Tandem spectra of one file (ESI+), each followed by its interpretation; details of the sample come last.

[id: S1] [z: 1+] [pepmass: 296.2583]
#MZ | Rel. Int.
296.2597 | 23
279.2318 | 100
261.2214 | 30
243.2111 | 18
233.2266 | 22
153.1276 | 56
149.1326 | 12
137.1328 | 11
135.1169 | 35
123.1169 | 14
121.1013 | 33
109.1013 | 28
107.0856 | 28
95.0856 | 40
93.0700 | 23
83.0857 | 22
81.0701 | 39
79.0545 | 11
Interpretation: The ion is C18H34NO2+. Estimated probability 1.00. Observed at 10.3 min.
Fragment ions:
- 79.0545: C6H7+
- 81.0701: C6H9+
- 83.0857: C6H11+
- 93.0700: C7H9+
- 95.0856: C7H11+
- 107.0856: C8H11+
- 109.1013: C8H13+
- 137.1328: C10H17+
- 149.1326: C11H17+
- 153.1276: C10H17O+
- 233.2266: C17H29+
- 243.2111: C18H27+
- 261.2214: C18H29O+
- 279.2318: C18H31O2+
- 296.2597: C18H34NO2+ (precursor)

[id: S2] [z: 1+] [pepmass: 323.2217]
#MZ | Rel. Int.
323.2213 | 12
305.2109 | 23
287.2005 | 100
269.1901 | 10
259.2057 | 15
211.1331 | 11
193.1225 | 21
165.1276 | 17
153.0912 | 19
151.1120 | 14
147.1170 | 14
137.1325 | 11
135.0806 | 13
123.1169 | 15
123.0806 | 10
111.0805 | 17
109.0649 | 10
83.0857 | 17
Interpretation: The ion is C19H31O4+. Estimated probability 0.99. Observed at 10.4 min.
Fragment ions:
- 83.0857: C6H11+
- 109.0649: C7H9O+
- 111.0805: C7H11O+
- 123.0806: C8H11O+
- 135.0806: C9H11O+
- 137.1325: C10H17+
- 147.1170: C11H15+
- 153.0912: C9H13O2+
- 165.1276: C11H17O+
- 193.1225: C12H17O2+
- 211.1331: C12H19O3+
- 259.2057: C18H27O+
- 269.1901: C19H25O+
- 287.2005: C19H27O2+
- 305.2109: C19H29O3+
- 323.2213: C19H31O4+ (precursor)

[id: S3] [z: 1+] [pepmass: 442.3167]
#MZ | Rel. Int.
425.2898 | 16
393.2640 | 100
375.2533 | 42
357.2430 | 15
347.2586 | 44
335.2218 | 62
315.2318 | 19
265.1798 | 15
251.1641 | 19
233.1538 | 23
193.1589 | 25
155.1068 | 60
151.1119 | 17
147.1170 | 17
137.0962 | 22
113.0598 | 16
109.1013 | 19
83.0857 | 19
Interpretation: C24H44NO6+; most likely C24H40O6 as [M+NH4]+. No structure assigned. Estimated probability 0.94. Observed at 10.6 min.
Fragment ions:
- 83.0857: C6H11+
- 109.1013: C8H13+
- 113.0598: C6H9O2+
- 137.0962: C9H13O+
- 147.1170: C11H15+
- 155.1068: C9H15O2+
- 193.1589: C13H21O+
- 233.1538: C15H21O2+
- 251.1641: C15H23O3+
- 265.1798: C16H25O3+
- 315.2318: C21H31O2+
- 347.2586: C22H35O3+
- 357.2430: C23H33O3+
- 375.2533: C23H35O4+
- 393.2640: C23H37O5+
- 425.2898: C24H41O6+

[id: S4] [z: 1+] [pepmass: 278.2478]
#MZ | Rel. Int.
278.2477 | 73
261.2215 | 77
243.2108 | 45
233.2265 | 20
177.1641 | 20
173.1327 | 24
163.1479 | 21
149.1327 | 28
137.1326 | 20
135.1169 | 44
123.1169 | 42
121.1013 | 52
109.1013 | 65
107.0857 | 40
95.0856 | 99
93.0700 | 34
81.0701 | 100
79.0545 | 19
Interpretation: The ion is C18H32NO+. Estimated probability 0.96. Observed at 10.7 min.
Fragment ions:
- 79.0545: C6H7+
- 81.0701: C6H9+
- 93.0700: C7H9+
- 95.0856: C7H11+
- 107.0857: C8H11+
- 109.1013: C8H13+
- 137.1326: C10H17+
- 149.1327: C11H17+
- 163.1479: C12H19+
- 177.1641: C13H21+
- 233.2265: C17H29+
- 243.2108: C18H27+
- 261.2215: C18H29O+
- 278.2477: C18H32NO+ (precursor)

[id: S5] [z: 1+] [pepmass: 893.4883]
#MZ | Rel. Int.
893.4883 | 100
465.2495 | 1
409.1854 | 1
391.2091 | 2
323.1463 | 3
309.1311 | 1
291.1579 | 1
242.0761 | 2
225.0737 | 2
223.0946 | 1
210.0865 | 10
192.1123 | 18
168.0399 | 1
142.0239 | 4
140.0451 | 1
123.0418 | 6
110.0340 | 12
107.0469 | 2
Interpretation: Unassigned. Observed at 10.9 min.

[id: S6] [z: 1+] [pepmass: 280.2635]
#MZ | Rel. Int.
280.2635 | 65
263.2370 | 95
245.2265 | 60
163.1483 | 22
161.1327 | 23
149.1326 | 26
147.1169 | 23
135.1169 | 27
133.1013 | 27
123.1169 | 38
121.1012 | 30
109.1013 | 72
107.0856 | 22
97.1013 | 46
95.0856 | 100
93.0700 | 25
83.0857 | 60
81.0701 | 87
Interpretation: The ion is C18H34NO+. Estimated probability 0.99. Observed at 10.9 min.
Fragment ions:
- 81.0701: C6H9+
- 83.0857: C6H11+
- 93.0700: C7H9+
- 95.0856: C7H11+
- 97.1013: C7H13+
- 107.0856: C8H11+
- 109.1013: C8H13+
- 133.1013: C10H13+
- 147.1169: C11H15+
- 149.1326: C11H17+
- 163.1483: C12H19+
- 245.2265: C18H29+
- 263.2370: C18H31O+
- 280.2635: C18H34NO+ (precursor)

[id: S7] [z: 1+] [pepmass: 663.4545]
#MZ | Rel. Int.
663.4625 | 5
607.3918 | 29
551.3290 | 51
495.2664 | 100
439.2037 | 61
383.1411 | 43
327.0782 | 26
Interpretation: C42H63O4P, seen as [M+H]+. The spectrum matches Tris(2,4-di-tert-butylphenyl)phosphate, CC(C)(C)c1ccc(OP(=O)(Oc2ccc(C(C)(C)C)cc2C(C)(C)C)Oc2ccc(C(C)(C)C)cc2C(C)(C)C)c(C(C)(C)C)c1 (MSI level 2). Observed at 10.9 min.
Fragment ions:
- 383.1411: C22H24O4P+
- 439.2037: C26H32O4P+
- 495.2664: C30H40O4P+
- 551.3290: C34H48O4P+
- 607.3918: C38H56O4P+

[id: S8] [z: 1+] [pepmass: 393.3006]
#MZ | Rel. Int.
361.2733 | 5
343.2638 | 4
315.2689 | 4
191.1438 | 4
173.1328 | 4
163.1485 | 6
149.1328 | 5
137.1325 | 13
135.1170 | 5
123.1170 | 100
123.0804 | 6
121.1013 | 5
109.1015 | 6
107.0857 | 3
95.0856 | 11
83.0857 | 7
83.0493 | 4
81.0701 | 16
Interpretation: The ion is C24H41O4+. Estimated probability 1.00. Observed at 11.1 min.
Fragment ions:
- 81.0701: C6H9+
- 83.0493: C5H7O+
- 83.0857: C6H11+
- 95.0856: C7H11+
- 109.1015: C8H13+
- 123.0804: C8H11O+
- 137.1325: C10H17+
- 149.1328: C11H17+
- 163.1485: C12H19+
- 173.1328: C13H17+
- 191.1438: C13H19O+
- 343.2638: C23H35O2+
- 361.2733: C23H37O3+

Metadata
Source given for the study: environmental samples
MS platform: Q Exactive
Preparation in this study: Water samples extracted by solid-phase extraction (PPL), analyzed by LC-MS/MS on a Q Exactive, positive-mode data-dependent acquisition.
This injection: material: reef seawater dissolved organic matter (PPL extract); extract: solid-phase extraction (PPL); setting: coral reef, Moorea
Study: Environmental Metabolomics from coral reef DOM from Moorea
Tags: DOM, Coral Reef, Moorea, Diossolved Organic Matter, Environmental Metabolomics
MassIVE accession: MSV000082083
